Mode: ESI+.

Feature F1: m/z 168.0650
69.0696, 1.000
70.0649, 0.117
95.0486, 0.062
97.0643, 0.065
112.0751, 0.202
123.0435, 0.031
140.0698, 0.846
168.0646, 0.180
The ion is C8H10NO3+. (p = 0.99). Retention time: 4.3 min.
Fragment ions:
- m/z 69.0696 C5H9+ (loss of C3HNO3)
- m/z 70.0649 C4H8N+ (loss of C4H2O3)
- m/z 95.0486 C6H7O+ (loss of C2H3NO2)
- m/z 97.0643 C6H9O+ (loss of C2HNO2)
- m/z 112.0751 C6H10NO+ (loss of C2O2)
- m/z 140.0698 C7H10NO2+ (loss of CO)
- m/z 168.0646 C8H10NO3+ precursor

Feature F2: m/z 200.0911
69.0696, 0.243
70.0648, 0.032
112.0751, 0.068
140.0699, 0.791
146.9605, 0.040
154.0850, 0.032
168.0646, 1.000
The ion is C9H14NO4+. (p = 0.93). Retention time: 4.3 min.
Fragment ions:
- m/z 69.0696 C5H9+
- m/z 112.0751 C6H10NO+ (loss of C3H4O3)
- m/z 140.0699 C7H10NO2+ (loss of C2H4O2)
- m/z 168.0646 C8H10NO3+ (loss of CH4O)

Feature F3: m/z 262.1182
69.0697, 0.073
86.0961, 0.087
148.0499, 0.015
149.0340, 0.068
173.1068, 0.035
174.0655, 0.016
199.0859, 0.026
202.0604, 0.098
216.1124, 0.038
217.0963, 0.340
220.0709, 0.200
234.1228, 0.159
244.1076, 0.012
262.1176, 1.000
Putatively Imazapyr (C13H15N3O3, [M+H]+): OC(=O)c1cccnc1C1=NC(C)(C(C)C)C(=O)N1 Stereochemistry is not determined. Retention time: 4.3 min.
Fragment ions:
- m/z 69.0697 C5H9+
- m/z 86.0961 C5H12N+
- m/z 148.0499 C7H6N3O+
- m/z 149.0340 C7H5N2O2+
- m/z 173.1068 C11H13N2+ (loss of C2H3NO3)
- m/z 174.0655 C9H8N3O+ (loss of C4H8O2)
- m/z 199.0859 C12H11N2O+ (loss of CH5NO2)
- m/z 202.0604 C10H8N3O2+ (loss of C3H8O)
- m/z 216.1124 C12H14N3O+ (loss of CH2O2)
- m/z 217.0963 C12H13N2O2+ (loss of CH3NO)
- m/z 220.0709 C10H10N3O3+ (loss of C3H6)
- m/z 234.1228 C12H16N3O2+ (loss of CO)
- m/z 244.1076 C13H14N3O2+ (loss of H2O)
- m/z 262.1176 C13H16N3O3+ precursor

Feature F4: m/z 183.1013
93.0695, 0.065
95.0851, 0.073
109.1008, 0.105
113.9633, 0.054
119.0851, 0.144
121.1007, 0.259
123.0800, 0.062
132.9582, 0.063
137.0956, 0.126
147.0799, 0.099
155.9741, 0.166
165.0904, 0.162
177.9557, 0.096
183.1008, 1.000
The ion is C10H15O3+. (p = 0.99). Retention time: 4.3 min.
Fragment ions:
- m/z 93.0695 C7H9+ (loss of C3H6O3)
- m/z 95.0851 C7H11+ (loss of C3H4O3)
- m/z 109.1008 C8H13+ (loss of C2H2O3)
- m/z 119.0851 C9H11+ (loss of CH2O2 + H2O)
- m/z 121.1007 C9H13+ (loss of CH2O3)
- m/z 123.0800 C8H11O+ (loss of C2H4O2)
- m/z 137.0956 C9H13O+ (loss of CH2O2)
- m/z 147.0799 C10H11O+ (loss of 2 H2O)
- m/z 165.0904 C10H13O2+ (loss of H2O)
- m/z 183.1008 C10H15O3+ precursor

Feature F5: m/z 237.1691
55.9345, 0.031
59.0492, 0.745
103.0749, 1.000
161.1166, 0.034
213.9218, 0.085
C11H25O5+; most likely C11H24O5 as [M+H]+. No structure assigned. Likely class: Organooxygen compounds. (p = 0.99). Retention time: 4.3 min.
Fragment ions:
- m/z 59.0492 C3H7O+
- m/z 103.0749 C5H11O2+
Structure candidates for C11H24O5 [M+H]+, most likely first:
- 1-[1-[2-(2-methoxyethoxy)ethoxy]propan-2-yloxy]propan-2-ol, COCCOCCOCC(C)OCC(C)O, p=11%
- COCCOCCOCC(C)OCCOC (in silico), p=6%
- COCCOCCCOCCOCCOC (in silico), p=4%
- 2-[2-[2-(2-methoxyethoxy)ethoxy]propoxy]propan-1-ol, COCCOCCOC(C)COC(C)CO, p=4%
- none of these, p=75%

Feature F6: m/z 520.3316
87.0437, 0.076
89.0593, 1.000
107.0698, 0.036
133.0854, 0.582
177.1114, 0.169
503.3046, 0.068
[M+NH4]+ of undecaethylene glycol (C22H46O12); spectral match. OCCOCCOCCOCCOCCOCCOCCOCCOCCOCCOCCO Isomers are not excluded. Retention time: 4.3 min.
Fragment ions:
- m/z 87.0437 C4H7O2+
- m/z 89.0593 C4H9O2+
- m/z 133.0854 C6H13O3+
- m/z 177.1114 C8H17O4+
- m/z 503.3046 C22H47O12+ (loss of NH3)

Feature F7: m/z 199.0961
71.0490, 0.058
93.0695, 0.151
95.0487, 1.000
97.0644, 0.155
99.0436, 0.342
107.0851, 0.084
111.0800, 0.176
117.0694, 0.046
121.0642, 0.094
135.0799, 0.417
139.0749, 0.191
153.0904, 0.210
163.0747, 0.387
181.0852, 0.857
The ion is C10H15O4+. (p = 1.00). Retention time: 4.3 min.
Fragment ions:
- m/z 71.0490 C4H7O+
- m/z 93.0695 C7H9+
- m/z 95.0487 C6H7O+
- m/z 97.0644 C6H9O+
- m/z 99.0436 C5H7O2+
- m/z 107.0851 C8H11+ (loss of C2H4O4)
- m/z 111.0800 C7H11O+ (loss of C3H4O3)
- m/z 117.0694 C9H9+ (loss of CH6O4)
- m/z 121.0642 C8H9O+ (loss of C2H6O3)
- m/z 135.0799 C9H11O+ (loss of CH2O2 + H2O)
- m/z 139.0749 C8H11O2+ (loss of C2H4O2)
- m/z 153.0904 C9H13O2+ (loss of CH2O2)
- m/z 163.0747 C10H11O2+ (loss of 2 H2O)
- m/z 181.0852 C10H13O3+ (loss of H2O)

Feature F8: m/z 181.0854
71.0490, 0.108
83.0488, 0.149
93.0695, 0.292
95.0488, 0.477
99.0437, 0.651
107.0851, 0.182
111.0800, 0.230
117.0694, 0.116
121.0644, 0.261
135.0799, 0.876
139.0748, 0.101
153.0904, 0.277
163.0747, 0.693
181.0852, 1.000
The ion is C10H13O3+. May be an in-source fragment. (p = 1.00) May be an in-source fragment of F7. Retention time: 4.4 min.
Fragment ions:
- m/z 71.0490 C4H7O+
- m/z 83.0488 C5H7O+ (loss of C5H6O2)
- m/z 93.0695 C7H9+ (loss of C3H4O3)
- m/z 95.0488 C6H7O+ (loss of C4H6O2)
- m/z 99.0437 C5H7O2+ (loss of C5H6O)
- m/z 107.0851 C8H11+ (loss of C2H2O3)
- m/z 111.0800 C7H11O+ (loss of C3H2O2)
- m/z 117.0694 C9H9+ (loss of CH2O2 + H2O)
- m/z 121.0644 C8H9O+ (loss of C2H4O2)
- m/z 135.0799 C9H11O+ (loss of CH2O2)
- m/z 139.0748 C8H11O2+ (loss of C2H2O)
- m/z 153.0904 C9H13O2+ (loss of CO)
- m/z 163.0747 C10H11O2+ (loss of H2O)
- m/z 181.0852 C10H13O3+ precursor

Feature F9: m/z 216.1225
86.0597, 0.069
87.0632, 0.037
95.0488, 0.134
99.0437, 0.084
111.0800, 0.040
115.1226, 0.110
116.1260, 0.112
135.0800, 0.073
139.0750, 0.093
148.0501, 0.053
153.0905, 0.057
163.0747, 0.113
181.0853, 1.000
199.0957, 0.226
The ion is C10H18NO4+. (p = 1.00). Retention time: 4.4 min.
Fragment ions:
- m/z 95.0488 C6H7O+
- m/z 99.0437 C5H7O2+
- m/z 135.0800 C9H11O+ (loss of CH7NO3)
- m/z 139.0750 C8H11O2+ (loss of C2H7NO2)
- m/z 153.0905 C9H13O2+ (loss of CH5NO2)
- m/z 163.0747 C10H11O2+ (loss of 2 H2O + NH3)
- m/z 181.0853 C10H13O3+ (loss of H2O + NH3)
- m/z 199.0957 C10H15O4+ (loss of NH3)

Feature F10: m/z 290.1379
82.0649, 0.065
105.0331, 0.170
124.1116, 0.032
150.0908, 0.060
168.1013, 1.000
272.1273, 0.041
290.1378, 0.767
C16H19NO4, seen as [M+H]+. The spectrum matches Benzoylecgonine, CN1C2CCC1C(C(=O)O)C(OC(=O)c1ccccc1)C2 (MSI level 2). A positional isomer or stereoisomer could give the same spectrum. Compound class: Benzene and substituted derivatives. Retention time: 4.4 min.
Fragment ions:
- m/z 82.0649 C5H8N+
- m/z 105.0331 C7H5O+ benzoyl
- m/z 124.1116 C8H14N+
- m/z 150.0908 C9H12NO+
- m/z 168.1013 C9H14NO2+
- m/z 272.1273 C16H18NO3+ (loss of H2O)
- m/z 290.1378 C16H20NO4+ precursor

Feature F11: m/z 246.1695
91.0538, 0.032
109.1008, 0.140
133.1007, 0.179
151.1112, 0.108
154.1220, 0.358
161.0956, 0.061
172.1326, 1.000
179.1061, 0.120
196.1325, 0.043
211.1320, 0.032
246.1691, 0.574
The ion is C12H24NO4+. (p = 0.99). Retention time: 4.4 min.
Fragment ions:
- m/z 109.1008 C8H13+
- m/z 133.1007 C10H13+
- m/z 151.1112 C10H15O+ (loss of C2H9NO3)
- m/z 154.1220 C9H16NO+ (loss of C3H8O3)
- m/z 161.0956 C11H13O+ (loss of CH11NO3)
- m/z 172.1326 C9H18NO2+ (loss of C3H6O2)
- m/z 179.1061 C11H15O2+ (loss of CH9NO2)
- m/z 196.1325 C11H18NO2+ (loss of CH6O2)
- m/z 246.1691 C12H24NO4+ precursor

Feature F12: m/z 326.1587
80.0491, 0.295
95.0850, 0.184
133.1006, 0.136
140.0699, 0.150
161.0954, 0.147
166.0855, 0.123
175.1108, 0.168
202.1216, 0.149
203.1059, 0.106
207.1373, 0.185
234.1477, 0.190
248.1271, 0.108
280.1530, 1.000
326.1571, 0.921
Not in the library, but it fragments like 3-Pyrrolidineacetic acid, 2-carboxy-4-[(1Z,3E,5R)-5-carboxy-1-methyl-1,3-hexadien-1-yl]-, (2S,3S,4S)- (CC(=CC=CC(C)C(=O)O)C1CNC(C(=O)O)C1CC(=O)O) offset by +14.0157 = +CH2. (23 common, 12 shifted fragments) Formula C16H23NO6, [M+H]+. Reads as one more CH2 (methylated form or homolog). The link is tentative. Retention time: 4.4 min.
Fragment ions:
- m/z 80.0491 C5H6N+
- m/z 95.0850 C7H11+
- m/z 133.1006 C10H13+
- m/z 140.0699 C7H10NO2+
- m/z 161.0954 C11H13O+
- m/z 166.0855 C9H12NO2+
- m/z 175.1108 C12H15O+
- m/z 202.1216 C13H16NO+
- m/z 203.1059 C13H15O2+
- m/z 207.1373 C13H19O2+
- m/z 234.1477 C14H20NO2+ (loss of C2H4O4)
- m/z 248.1271 C14H18NO3+ (loss of C2H6O3)
- m/z 280.1530 C15H22NO4+ (loss of CH2O2)
- m/z 326.1571 C16H24NO6+ precursor

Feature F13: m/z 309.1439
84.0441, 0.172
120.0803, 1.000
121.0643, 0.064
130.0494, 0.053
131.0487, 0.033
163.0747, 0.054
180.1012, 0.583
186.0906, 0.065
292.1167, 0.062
C15H21N2O5+; most likely C15H20N2O5 as [M+H]+. No structure assigned. Likely class: Carboxylic acids and derivatives. (p = 1.00). Retention time: 4.4 min.
Fragment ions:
- m/z 84.0441 C4H6NO+
- m/z 120.0803 C8H10N+
- m/z 121.0643 C8H9O+
- m/z 130.0494 C5H8NO3+
- m/z 163.0747 C10H11O2+
- m/z 180.1012 C10H14NO2+
- m/z 186.0906 C12H12NO+
- m/z 292.1167 C15H18NO5+ (loss of NH3)
Structure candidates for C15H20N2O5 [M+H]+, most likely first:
- COC(=O)C(Cc1ccccc1)NC(=O)CCC(N)C(=O)O (in silico), p=23%
- none of these, p=77%

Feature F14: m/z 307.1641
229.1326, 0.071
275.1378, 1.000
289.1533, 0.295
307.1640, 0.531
C16H23N2O4+; most likely C16H22N2O4 as [M+H]+. No structure assigned. (p = 0.76). Retention time: 4.5 min.
Fragment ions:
- m/z 229.1326 C14H17N2O+ (loss of C2H6O3)
- m/z 275.1378 C15H19N2O3+ (loss of CH4O)
- m/z 289.1533 C16H21N2O3+ (loss of H2O)
- m/z 307.1640 C16H23N2O4+ precursor

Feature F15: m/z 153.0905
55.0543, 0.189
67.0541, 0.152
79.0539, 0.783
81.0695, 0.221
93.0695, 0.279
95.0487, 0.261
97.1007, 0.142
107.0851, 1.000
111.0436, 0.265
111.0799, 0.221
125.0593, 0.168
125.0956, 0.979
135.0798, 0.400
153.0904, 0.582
The ion is C9H13O2+. May be an in-source fragment. (p = 1.00). Retention time: 4.5 min.
Fragment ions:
- m/z 55.0543 C4H7+ (loss of C5H6O2)
- m/z 67.0541 C5H7+ (loss of C4H6O2)
- m/z 79.0539 C6H7+ (loss of C3H6O2)
- m/z 81.0695 C6H9+ (loss of C3H4O2)
- m/z 93.0695 C7H9+ (loss of C2H4O2)
- m/z 95.0487 C6H7O+ (loss of C3H6O)
- m/z 97.1007 C7H13+ (loss of C2O2)
- m/z 107.0851 C8H11+ (loss of CH2O2)
- m/z 111.0436 C6H7O2+ (loss of C3H6)
- m/z 111.0799 C7H11O+ (loss of C2H2O)
- m/z 125.0593 C7H9O2+ (loss of C2H4)
- m/z 125.0956 C8H13O+ (loss of CO)
- m/z 135.0798 C9H11O+ (loss of H2O)
- m/z 153.0904 C9H13O2+ precursor

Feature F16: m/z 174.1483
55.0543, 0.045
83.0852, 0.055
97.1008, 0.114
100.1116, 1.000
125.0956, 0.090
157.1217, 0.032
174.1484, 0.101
C9H20NO2+; most likely C9H19NO2 as [M+H]+. No structure assigned. (p = 0.98). Retention time: 4.5 min.
Fragment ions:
- m/z 55.0543 C4H7+
- m/z 83.0852 C6H11+ (loss of C3H9NO2)
- m/z 97.1008 C7H13+ (loss of C2H7NO2)
- m/z 100.1116 C6H14N+ (loss of C3H6O2)
- m/z 125.0956 C8H13O+ (loss of CH7NO)
- m/z 174.1484 C9H20NO2+ precursor

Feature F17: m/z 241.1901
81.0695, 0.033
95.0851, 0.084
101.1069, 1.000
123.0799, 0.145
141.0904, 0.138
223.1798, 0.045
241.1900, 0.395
The ion is C13H25N2O2+. (p = 0.96). Retention time: 4.5 min.
Fragment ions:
- m/z 95.0851 C7H11+
- m/z 101.1069 C5H13N2+
- m/z 123.0799 C8H11O+
- m/z 141.0904 C8H13O2+
- m/z 223.1798 C13H23N2O+ (loss of H2O)
- m/z 241.1900 C13H25N2O2+ precursor

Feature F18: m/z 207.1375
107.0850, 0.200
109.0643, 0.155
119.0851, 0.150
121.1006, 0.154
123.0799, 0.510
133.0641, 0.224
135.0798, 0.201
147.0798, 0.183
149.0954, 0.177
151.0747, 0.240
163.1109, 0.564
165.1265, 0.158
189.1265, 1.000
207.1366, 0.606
The ion is C13H19O2+. (p = 1.00). Retention time: 4.5 min.
Fragment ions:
- m/z 107.0850 C8H11+
- m/z 109.0643 C7H9O+ (loss of C6H10O)
- m/z 119.0851 C9H11+ (loss of C4H8O2)
- m/z 121.1006 C9H13+ (loss of C4H6O2)
- m/z 123.0799 C8H11O+ (loss of C5H8O)
- m/z 133.0641 C9H9O+ (loss of C4H10O)
- m/z 135.0798 C9H11O+ (loss of C4H8O)
- m/z 147.0798 C10H11O+ (loss of C3H8O)
- m/z 149.0954 C10H13O+ (loss of C3H6O)
- m/z 151.0747 C9H11O2+ (loss of C4H8)
- m/z 163.1109 C11H15O+ (loss of C2H4O)
- m/z 165.1265 C11H17O+ (loss of C2H2O)
- m/z 189.1265 C13H17O+ (loss of H2O)
- m/z 207.1366 C13H19O2+ precursor
Structure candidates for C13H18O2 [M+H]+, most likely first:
- 4-Oxo-b-ionone, CC(=O)C=CC1=C(C)C(=O)CCC1(C)C, p=4%
- 3,5,5-trimethyl-4-[(E)-3-oxobut-1-enyl]cyclohex-2-en-1-one, CC(=O)C=CC1C(C)=CC(=O)CC1(C)C, p=4%
- CC1=CCC2(O1)C(C)=CC(=O)CC2(C)C, p=4%
- none of these, p=88%

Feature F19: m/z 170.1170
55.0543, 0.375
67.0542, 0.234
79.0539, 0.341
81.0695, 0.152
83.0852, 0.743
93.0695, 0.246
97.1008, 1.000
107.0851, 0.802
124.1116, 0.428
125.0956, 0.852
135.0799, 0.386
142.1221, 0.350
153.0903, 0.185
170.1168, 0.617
The ion is C9H16NO2+. (p = 1.00). Retention time: 4.5 min.
Fragment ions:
- m/z 55.0543 C4H7+
- m/z 67.0542 C5H7+
- m/z 79.0539 C6H7+ (loss of C3H9NO2)
- m/z 81.0695 C6H9+ (loss of C3H7NO2)
- m/z 83.0852 C6H11+ (loss of C3H5NO2)
- m/z 93.0695 C7H9+ (loss of C2H7NO2)
- m/z 97.1008 C7H13+ (loss of C2H3NO2)
- m/z 107.0851 C8H11+ (loss of CH5NO2)
- m/z 124.1116 C8H14N+ (loss of CH2O2)
- m/z 125.0956 C8H13O+ (loss of CH3NO)
- m/z 135.0799 C9H11O+ (loss of H2O + NH3)
- m/z 142.1221 C8H16NO+ (loss of CO)
- m/z 153.0903 C9H13O2+ (loss of NH3)
- m/z 170.1168 C9H16NO2+ precursor

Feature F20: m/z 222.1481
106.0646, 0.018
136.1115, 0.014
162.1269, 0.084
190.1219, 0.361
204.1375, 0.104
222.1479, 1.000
The ion is C13H20NO2+. (p = 0.99). Retention time: 4.5 min.
Fragment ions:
- m/z 106.0646 C7H8N+
- m/z 162.1269 C11H16N+ (loss of C2H4O2)
- m/z 190.1219 C12H16NO+ (loss of CH4O)
- m/z 204.1375 C13H18NO+ (loss of H2O)
- m/z 222.1479 C13H20NO2+ precursor

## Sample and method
Source given for the study: environmental samples
Preparation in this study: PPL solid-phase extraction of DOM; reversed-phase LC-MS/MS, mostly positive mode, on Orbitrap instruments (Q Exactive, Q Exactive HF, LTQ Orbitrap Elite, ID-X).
Extract: PPL solid-phase extraction
Method: laboratory 16
Material: algae extract
Study: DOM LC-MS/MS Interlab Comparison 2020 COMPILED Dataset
